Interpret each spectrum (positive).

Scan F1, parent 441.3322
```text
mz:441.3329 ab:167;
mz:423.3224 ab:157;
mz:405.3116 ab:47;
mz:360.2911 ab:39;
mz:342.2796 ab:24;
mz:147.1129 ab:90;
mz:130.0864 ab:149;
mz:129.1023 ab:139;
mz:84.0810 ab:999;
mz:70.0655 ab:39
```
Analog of FA 17:1 amide of lysine; mass difference +43.9898, +CO2. So [M+H]+ of C24H44N2O5. Likely change: a carboxyl group added. Treat the relationship as a lead only. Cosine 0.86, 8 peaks. RT 251 s.
Assigned peaks: 84.0810 C5H10N+; 129.1023 C6H13N2O+; 130.0864 C6H12NO2+; 147.1129 C6H15N2O2+; 405.3116 C24H41N2O3+; 423.3224 C24H43N2O4+; 441.3329 precursor

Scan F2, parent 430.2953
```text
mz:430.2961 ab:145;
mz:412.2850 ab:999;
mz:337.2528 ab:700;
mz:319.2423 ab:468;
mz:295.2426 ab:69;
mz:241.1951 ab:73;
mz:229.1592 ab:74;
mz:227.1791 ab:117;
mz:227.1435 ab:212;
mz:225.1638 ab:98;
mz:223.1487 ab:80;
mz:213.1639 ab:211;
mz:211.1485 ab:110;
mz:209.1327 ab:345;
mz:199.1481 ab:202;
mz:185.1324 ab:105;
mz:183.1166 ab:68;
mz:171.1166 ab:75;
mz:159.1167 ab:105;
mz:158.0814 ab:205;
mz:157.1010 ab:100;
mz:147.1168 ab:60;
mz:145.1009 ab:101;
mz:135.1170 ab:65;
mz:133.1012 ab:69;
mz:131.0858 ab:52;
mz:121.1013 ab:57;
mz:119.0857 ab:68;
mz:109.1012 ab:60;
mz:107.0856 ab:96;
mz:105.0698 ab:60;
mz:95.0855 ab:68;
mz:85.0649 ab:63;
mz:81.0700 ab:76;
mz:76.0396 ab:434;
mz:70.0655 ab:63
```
Neutral formula C26H43NO6 ([M+H-2H2O]+); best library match glycocholic acid, SMILES CC(CCC(=O)NCC(=O)O)C1CCC2C3C(O)CC4CC(O)CCC4(C)C3CC(O)C12C. RT 271 s.
Assigned peaks: 76.0396 C2H6NO2+; 81.0700 C6H9+; 85.0649 C5H9O+; 95.0855 C7H11+; 105.0698 C8H9+; 107.0856 C8H11+; 109.1012 C8H13+; 119.0857 C9H11+; 121.1013 C9H13+; 131.0858 C10H11+; 133.1012 C10H13+; 135.1170 C10H15+; 145.1009 C11H13+; 147.1168 C11H15+; 157.1010 C12H13+; 158.0814 C7H12NO3+ (piece *C(C)CCC(=O)NCC(=O)O); 159.1167 C12H15+; 171.1166 C13H15+; 183.1166 C14H15+; 185.1324 C14H17+; 199.1481 C15H19+; 209.1327 C16H17+; 211.1485 C16H19+; 213.1639 C16H21+; 223.1487 C17H19+; 225.1638 C17H21+; 227.1435 C16H19O+; 227.1791 C17H23+; 229.1592 C16H21O+; 241.1951 C18H25+; 295.2426 C22H31+; 319.2423 C24H31+; 337.2528 C24H33O+; 412.2850 C26H38NO3+; 430.2961 precursor

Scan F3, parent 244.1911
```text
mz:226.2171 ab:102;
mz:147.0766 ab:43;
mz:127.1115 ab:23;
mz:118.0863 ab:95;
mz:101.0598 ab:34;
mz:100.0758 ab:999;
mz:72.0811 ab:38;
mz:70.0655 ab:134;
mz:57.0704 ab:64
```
Level 3: related to the [M+H]+ ion of C10:0 N-Acyl 5-aminovaleric acid, CCCCCCCCCC(=O)NCCCCC(=O)O, with -C2H4 (-28.0313 Da). Formula C13H25NO3, [M+H]+. Reads as C2H4 fewer (chain two carbons shorter). The link is tentative. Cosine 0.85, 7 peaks. RT 265 s.
Assigned peaks: 57.0704 C4H9+; 100.0758 C5H10NO+; 101.0598 C5H9O2+; 118.0863 C5H12NO2+; 127.1115 C8H15O+

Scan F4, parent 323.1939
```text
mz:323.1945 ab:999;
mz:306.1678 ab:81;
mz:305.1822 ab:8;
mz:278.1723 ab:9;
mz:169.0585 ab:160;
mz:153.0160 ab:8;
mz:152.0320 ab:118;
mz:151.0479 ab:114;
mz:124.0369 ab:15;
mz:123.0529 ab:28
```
Ion C15H28N2NaO4+, likely [M+Na]+ of C15H28N2O4; structure open. Likely class: Carboxylic acids and derivatives. Confidence 1.00. RT 272 s.
Ranked candidates for C15H28N2O4 [M+Na]+: Gln-C10:0, CCCCCCCCCC(=O)NC(CCC(N)=O)C(=O)O: 30%; not listed: 70%
Assigned peaks: 123.0529 C4H8N2NaO+; 124.0369 C4H7NNaO2+; 151.0479 C5H8N2NaO2+; 152.0320 C5H7NNaO3+; 153.0160 C5H6NaO4+; 169.0585 C5H10N2NaO3+; 278.1723 C14H25NNaO3+; 306.1678 C15H25NNaO4+; 323.1945 precursor

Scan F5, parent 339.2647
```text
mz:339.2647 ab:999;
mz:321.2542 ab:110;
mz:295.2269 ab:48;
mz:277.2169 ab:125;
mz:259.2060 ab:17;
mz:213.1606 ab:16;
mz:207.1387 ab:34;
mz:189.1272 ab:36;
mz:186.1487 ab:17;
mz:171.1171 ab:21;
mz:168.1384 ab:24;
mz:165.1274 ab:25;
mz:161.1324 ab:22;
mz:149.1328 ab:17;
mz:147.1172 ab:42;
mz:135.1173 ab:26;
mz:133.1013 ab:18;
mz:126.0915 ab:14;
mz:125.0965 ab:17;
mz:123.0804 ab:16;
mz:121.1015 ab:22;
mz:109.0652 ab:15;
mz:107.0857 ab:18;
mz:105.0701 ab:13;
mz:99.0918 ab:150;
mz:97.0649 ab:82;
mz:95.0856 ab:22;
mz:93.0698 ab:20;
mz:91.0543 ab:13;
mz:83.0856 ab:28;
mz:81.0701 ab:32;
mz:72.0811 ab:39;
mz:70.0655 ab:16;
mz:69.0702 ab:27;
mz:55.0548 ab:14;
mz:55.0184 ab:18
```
Tentative composition C19H35N2O3+. Confidence 0.69. RT 264 s.
Assigned peaks: 55.0184 C3H3O+; 55.0548 C4H7+; 69.0702 C5H9+; 70.0655 C4H8N+; 72.0811 C4H10N+; 81.0701 C6H9+; 83.0856 C6H11+; 91.0543 C7H7+; 93.0698 C7H9+; 95.0856 C7H11+; 97.0649 C6H9O+; 99.0918 C5H11N2+; 105.0701 C8H9+; 107.0857 C8H11+; 109.0652 C7H9O+; 121.1015 C9H13+; 123.0804 C8H11O+; 125.0965 C8H13O+; 126.0915 C7H12NO+; 133.1013 C10H13+; 135.1173 C10H15+; 147.1172 C11H15+; 149.1328 C11H17+; 161.1324 C12H17+; 165.1274 C11H17O+; 168.1384 C10H18NO+; 171.1171 C13H15+; 186.1487 C10H20NO2+; 207.1387 C13H19O2+; 213.1606 C11H21N2O2+; 259.2060 C18H27O+; 277.2169 C18H29O2+; 295.2269 C18H31O3+; 321.2542 C19H33N2O2+; 339.2647 precursor

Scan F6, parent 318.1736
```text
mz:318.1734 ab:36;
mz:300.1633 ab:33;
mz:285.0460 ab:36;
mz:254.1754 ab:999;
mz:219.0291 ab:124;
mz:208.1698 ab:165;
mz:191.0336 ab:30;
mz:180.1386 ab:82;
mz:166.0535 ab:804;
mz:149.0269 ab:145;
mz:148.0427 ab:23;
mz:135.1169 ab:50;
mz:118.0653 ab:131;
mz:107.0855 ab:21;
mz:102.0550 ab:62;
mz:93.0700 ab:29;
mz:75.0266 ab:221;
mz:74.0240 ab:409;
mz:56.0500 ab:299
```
Ion C15H28NO4S+, likely [M+H]+ of C15H27NO4S; structure open. Confidence 0.81. RT 253 s.
Assigned peaks: 56.0500 C3H6N+; 74.0240 C2H4NO2+; 75.0266 C3H7S+; 102.0550 C4H8NO2+; 118.0653 C8H8N+; 135.1169 C10H15+; 149.0269 C5H9O3S+; 166.0535 C5H12NO3S+; 180.1386 C11H18NO+; 208.1698 C13H22NO+; 254.1754 C14H24NO3+; 318.1734 precursor

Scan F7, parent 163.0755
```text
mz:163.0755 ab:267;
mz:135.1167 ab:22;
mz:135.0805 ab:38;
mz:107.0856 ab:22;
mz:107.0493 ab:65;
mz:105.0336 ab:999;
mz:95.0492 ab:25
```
Composition C10H11O2+; not identified further. Confidence 1.00. RT 259 s.
Assigned peaks: 105.0336 C7H5O+; 107.0493 C7H7O+; 163.0755 precursor

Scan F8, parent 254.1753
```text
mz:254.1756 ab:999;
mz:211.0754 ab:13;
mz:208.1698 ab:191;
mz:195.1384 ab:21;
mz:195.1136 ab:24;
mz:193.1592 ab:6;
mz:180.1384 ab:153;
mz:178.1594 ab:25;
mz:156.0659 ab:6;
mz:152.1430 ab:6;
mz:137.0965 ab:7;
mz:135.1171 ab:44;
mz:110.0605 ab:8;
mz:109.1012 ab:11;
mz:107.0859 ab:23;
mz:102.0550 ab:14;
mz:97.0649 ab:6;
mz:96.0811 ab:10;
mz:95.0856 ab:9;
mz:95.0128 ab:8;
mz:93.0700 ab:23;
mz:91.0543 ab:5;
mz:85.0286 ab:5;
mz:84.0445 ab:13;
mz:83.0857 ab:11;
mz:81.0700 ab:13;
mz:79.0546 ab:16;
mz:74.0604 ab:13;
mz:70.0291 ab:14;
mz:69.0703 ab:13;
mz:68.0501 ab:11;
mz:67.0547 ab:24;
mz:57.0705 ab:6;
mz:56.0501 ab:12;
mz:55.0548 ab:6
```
Composition C14H24NO3+; not identified further. Confidence 0.97. RT 252 s.
Assigned peaks: 56.0501 C3H6N+; 67.0547 C5H7+; 68.0501 C4H6N+; 69.0703 C5H9+; 70.0291 C3H4NO+; 74.0604 C3H8NO+; 79.0546 C6H7+; 81.0700 C6H9+; 83.0857 C6H11+; 84.0445 C4H6NO+; 93.0700 C7H9+; 95.0856 C7H11+; 96.0811 C6H10N+; 102.0550 C4H8NO2+; 107.0859 C8H11+; 109.1012 C8H13+; 110.0605 C6H8NO+; 135.1171 C10H15+; 178.1594 C12H20N+; 180.1384 C11H18NO+; 195.1384 C12H19O2+; 208.1698 C13H22NO+; 254.1756 precursor

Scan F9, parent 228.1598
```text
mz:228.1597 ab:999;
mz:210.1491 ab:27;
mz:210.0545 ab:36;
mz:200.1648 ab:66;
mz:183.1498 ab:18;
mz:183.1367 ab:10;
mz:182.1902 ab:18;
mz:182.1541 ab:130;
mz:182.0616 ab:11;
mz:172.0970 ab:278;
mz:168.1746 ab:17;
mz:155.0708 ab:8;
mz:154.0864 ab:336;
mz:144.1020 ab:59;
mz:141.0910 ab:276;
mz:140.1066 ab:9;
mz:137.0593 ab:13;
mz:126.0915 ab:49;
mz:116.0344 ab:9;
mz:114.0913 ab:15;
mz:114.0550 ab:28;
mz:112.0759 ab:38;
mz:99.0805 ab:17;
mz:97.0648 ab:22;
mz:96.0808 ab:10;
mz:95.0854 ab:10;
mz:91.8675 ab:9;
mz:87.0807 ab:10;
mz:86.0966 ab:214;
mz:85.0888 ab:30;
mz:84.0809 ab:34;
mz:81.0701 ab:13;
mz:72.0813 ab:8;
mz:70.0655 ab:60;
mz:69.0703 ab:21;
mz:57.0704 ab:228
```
Composition C12H22NO3+; not identified further. Confidence 0.99. RT 257 s.
Assigned peaks: 57.0704 C4H9+; 69.0703 C5H9+; 70.0655 C4H8N+; 84.0809 C5H10N+; 86.0966 C5H12N+; 97.0648 C6H9O+; 99.0805 C6H11O+; 112.0759 C6H10NO+; 114.0550 C5H8NO2+; 114.0913 C6H12NO+; 126.0915 C7H12NO+; 141.0910 C8H13O2+; 144.1020 C7H14NO2+; 154.0864 C8H12NO2+; 172.0970 C8H14NO3+; 182.1541 C11H20NO+; 200.1648 C11H22NO2+; 210.1491 C12H20NO2+; 228.1597 precursor

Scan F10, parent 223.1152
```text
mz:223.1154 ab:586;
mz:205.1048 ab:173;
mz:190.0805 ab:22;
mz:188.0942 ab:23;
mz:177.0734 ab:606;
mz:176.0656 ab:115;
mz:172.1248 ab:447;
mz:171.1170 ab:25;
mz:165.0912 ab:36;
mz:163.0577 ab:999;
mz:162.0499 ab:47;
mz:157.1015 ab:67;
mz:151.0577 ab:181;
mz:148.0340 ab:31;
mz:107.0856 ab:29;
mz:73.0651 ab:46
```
Composition C13H19OS+; not identified further. Confidence 1.00. RT 271 s.
Assigned peaks: 73.0651 C4H9O+; 151.0577 C9H11S+; 157.1015 C12H13+; 163.0577 C10H11S+; 172.1248 C13H16+•; 176.0656 C11H12S+•; 177.0734 C11H13S+; 205.1048 C13H17S+; 223.1154 precursor

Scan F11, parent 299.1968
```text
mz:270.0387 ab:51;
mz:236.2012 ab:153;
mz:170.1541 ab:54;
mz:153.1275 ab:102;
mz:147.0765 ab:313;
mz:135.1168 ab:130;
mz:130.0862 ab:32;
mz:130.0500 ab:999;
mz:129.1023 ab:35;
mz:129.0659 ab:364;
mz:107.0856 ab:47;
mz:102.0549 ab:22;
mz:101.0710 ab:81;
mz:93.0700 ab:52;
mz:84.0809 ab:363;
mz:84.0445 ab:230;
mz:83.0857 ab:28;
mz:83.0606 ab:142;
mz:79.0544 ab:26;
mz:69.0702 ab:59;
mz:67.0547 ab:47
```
Composition C15H27N2O4+; not identified further. Confidence 1.00. RT 254 s.
Assigned peaks: 67.0547 C5H7+; 69.0702 C5H9+; 83.0606 C4H7N2+; 84.0445 C4H6NO+; 84.0809 C5H10N+; 93.0700 C7H9+; 101.0710 C4H9N2O+; 107.0856 C8H11+; 129.0659 C5H9N2O2+; 130.0500 C5H8NO3+; 135.1168 C10H15+; 147.0765 C5H11N2O3+; 153.1275 C10H17O+; 170.1541 C10H20NO+

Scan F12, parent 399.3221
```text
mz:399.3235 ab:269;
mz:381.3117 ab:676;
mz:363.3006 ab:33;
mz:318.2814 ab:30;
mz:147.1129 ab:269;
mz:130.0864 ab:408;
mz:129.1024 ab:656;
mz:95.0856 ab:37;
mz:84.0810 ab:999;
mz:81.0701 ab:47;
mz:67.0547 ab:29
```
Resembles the [M+H]+ spectrum of 3-hydroxytetradecanoyl lysine (CCCCCCCCCCCC(O)CC(=O)NC(CCCCN)C(=O)O, m/z 373.3061); the precursor differs by +C2H2. Ion C22H43N2O4+, neutral C22H42N2O4. Likely change: C2H2 more (two carbons and a double bond). RT 269 s.
Assigned peaks: 67.0547 C5H7+; 81.0701 C6H9+; 84.0810 C5H10N+; 95.0856 C7H11+; 129.1024 C6H13N2O+; 130.0864 C6H12NO2+; 147.1129 C6H15N2O2+; 363.3006 C22H39N2O2+; 381.3117 C22H41N2O3+; 399.3235 precursor

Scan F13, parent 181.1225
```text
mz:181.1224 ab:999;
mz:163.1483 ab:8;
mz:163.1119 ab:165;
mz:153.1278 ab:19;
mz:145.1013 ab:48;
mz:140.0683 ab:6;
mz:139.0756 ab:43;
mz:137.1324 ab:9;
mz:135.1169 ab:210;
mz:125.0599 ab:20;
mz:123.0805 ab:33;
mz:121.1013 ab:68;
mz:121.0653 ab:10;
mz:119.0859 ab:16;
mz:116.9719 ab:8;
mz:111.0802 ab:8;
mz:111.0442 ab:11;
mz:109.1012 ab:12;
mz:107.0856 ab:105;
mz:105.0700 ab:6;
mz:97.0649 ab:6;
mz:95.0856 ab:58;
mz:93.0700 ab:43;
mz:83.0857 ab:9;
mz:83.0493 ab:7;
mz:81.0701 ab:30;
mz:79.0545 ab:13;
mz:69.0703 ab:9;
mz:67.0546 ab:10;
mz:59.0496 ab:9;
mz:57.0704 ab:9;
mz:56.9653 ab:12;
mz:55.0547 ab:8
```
Neutral formula C11H16O2 ([M+H]+); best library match Dihydroactinidiolide, SMILES CC1(C)CCCC2(C)OC(=O)C=C12. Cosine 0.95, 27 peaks. RT 263 s.
Assigned peaks: 55.0547 C4H7+; 57.0704 C4H9+; 59.0496 C3H7O+; 67.0546 C5H7+; 69.0703 C5H9+; 79.0545 C6H7+; 81.0701 C6H9+; 83.0857 C6H11+; 93.0700 C7H9+; 95.0856 C7H11+; 97.0649 C6H9O+; 105.0700 C8H9+; 107.0856 C8H11+; 109.1012 C8H13+; 111.0442 C6H7O2+; 119.0859 C9H11+; 121.0653 C8H9O+; 121.1013 C9H13+; 123.0805 C8H11O+; 125.0599 C7H9O2+; 135.1169 C10H15+; 137.1324 C10H17+; 139.0756 C8H11O2+; 145.1013 C11H13+; 153.1278 C10H17O+; 163.1119 C11H15O+; 181.1224 precursor

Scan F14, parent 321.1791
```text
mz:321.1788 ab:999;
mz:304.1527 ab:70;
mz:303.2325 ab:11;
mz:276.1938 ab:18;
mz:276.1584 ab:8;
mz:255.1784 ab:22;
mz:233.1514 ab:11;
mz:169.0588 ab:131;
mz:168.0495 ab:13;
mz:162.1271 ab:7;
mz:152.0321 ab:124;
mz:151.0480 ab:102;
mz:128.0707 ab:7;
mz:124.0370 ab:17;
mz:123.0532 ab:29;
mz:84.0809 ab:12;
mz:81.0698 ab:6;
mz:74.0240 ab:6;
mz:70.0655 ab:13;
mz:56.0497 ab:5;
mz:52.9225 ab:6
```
Ion C15H26N2NaO4+, likely [M+Na]+ of C15H26N2O4; structure open. Confidence 0.97. RT 253 s.
Assigned peaks: 70.0655 C4H8N+; 74.0240 C2H4NO2+; 81.0698 C6H9+; 84.0809 C5H10N+; 123.0532 C4H8N2NaO+; 124.0370 C4H7NNaO2+; 128.0707 C6H10NO2+; 151.0480 C5H8N2NaO2+; 152.0321 C5H7NNaO3+; 162.1271 C11H16N+; 169.0588 C5H10N2NaO3+; 233.1514 C13H22NaO2+; 276.1584 C14H23NNaO3+; 304.1527 C15H23NNaO4+; 321.1788 precursor

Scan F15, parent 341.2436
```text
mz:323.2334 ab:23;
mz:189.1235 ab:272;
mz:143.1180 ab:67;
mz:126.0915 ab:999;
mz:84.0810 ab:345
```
Ion C18H33N2O4+, likely [M+H]+ of C18H32N2O4; structure open. Confidence 0.99. RT 270 s.
Assigned peaks: 84.0810 C5H10N+; 126.0915 C7H12NO+; 143.1180 C7H15N2O+; 189.1235 C8H17N2O3+

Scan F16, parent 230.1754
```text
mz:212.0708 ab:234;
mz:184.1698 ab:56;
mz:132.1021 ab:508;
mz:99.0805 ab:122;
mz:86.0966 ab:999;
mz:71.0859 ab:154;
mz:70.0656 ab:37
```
Ion C12H24NO3+, likely [M+H]+ of C12H23NO3; structure open. Confidence 0.97. RT 262 s.
Assigned peaks: 71.0859 C5H11+; 86.0966 C5H12N+; 99.0805 C6H11O+; 132.1021 C6H14NO2+; 184.1698 C11H22NO+

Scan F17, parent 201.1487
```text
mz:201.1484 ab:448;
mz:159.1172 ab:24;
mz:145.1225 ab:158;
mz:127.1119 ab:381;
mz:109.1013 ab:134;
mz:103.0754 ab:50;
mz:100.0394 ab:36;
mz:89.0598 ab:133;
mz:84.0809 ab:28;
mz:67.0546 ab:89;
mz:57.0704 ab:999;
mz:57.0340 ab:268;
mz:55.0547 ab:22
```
Composition C11H21O3+; not identified further. Confidence 1.00. RT 262 s.
Assigned peaks: 57.0340 C3H5O+; 57.0704 C4H9+; 67.0546 C5H7+; 103.0754 C5H11O2+; 109.1013 C8H13+; 127.1119 C8H15O+; 145.1225 C8H17O2+; 201.1484 precursor

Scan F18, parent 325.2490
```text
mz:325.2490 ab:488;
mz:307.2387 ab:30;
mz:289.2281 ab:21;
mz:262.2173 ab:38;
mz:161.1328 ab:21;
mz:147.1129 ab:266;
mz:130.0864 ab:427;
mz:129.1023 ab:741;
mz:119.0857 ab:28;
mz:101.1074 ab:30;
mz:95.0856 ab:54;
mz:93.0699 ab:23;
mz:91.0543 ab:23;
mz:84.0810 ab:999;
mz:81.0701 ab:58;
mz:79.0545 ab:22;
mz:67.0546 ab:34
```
Ion C18H33N2O3+, likely [M+H]+ of C18H32N2O3; structure open. Confidence 0.91. RT 253 s.
Assigned peaks: 81.0701 C6H9+; 84.0810 C5H10N+; 95.0856 C7H11+; 129.1023 C6H13N2O+; 130.0864 C6H12NO2+; 147.1129 C6H15N2O2+; 325.2490 precursor

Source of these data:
Species named by the depositors: Bacteria
Instrument: Q Exactive
Study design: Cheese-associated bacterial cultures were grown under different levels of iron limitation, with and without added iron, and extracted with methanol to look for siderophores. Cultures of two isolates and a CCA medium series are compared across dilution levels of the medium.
Strain: JB182
Data set: Cheese culture extracts 20190516
